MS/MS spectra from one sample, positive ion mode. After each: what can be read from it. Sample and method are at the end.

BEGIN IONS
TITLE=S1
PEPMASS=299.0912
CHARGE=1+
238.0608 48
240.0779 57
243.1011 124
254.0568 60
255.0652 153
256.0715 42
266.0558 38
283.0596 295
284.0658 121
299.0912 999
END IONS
Assigned ions: 283.0596 C16H11O5+, 255.0652 C15H11O4+, 243.1011 C15H15O3+. Likely formula C17H14O5 ([M+H]+, ion C17H15O5+). Retention time: 6.9 min.
Ranked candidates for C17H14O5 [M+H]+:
  3-(3,4-dimethoxyphenyl)-7-hydroxy-2H-chromen-2-one, COc1ccc(-c2cc3ccc(O)cc3oc2=O)cc1OC (0.15)
  COc1cc2occ(-c3ccc(O)cc3)c(=O)c2cc1OC (0.07)
  not listed (0.78)

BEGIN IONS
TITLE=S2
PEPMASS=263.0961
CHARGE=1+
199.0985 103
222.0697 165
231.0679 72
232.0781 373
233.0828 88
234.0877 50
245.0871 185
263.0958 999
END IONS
Fragment formulas: 245.0871 C12H13N4S+, 222.0697 C10H12N3OS+. Ion formula C12H15N4OS+; adduct and structure open. Retention time: 1.0 min.

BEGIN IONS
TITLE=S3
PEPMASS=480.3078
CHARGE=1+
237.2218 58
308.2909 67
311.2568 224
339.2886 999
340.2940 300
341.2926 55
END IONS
Peaks explained: 339.2886 C21H39O3+, 311.2568 C19H35O3+, 237.2218 C16H29O+. lysophosphatidylethanolamine; LPE 18:1; C23H46NO7P; [M+H]+. Retention time: 13.0 min.

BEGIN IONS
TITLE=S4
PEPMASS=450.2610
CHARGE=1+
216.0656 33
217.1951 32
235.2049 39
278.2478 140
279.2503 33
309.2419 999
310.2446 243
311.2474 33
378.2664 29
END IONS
Fragments: 309.2419 C19H33O3+, 278.2478 C18H32NO+. Level 3: LPE 16:2 | C21H40NO7P | [M+H]+. Retention time: 11.0 min.

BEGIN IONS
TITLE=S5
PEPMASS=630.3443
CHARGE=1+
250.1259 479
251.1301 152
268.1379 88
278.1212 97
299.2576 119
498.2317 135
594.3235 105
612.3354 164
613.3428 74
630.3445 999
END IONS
Fragments: 612.3354 C35H50NO6S+, 250.1259 C14H20NOS+. Ion formula C35H52NO7S+; adduct and structure open. Class: Azoles. Retention time: 11.7 min.

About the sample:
Species: Sorangium cellulosum
Mass spectrometer: maXis 4G
This injection: strain: So ceGT47; medium: A medium; method: auto-MS2; extract: culture extract
Data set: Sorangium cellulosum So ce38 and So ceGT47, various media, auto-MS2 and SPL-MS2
Tags: myxobacteria, Sorangium cellulosum, SPL-MS2
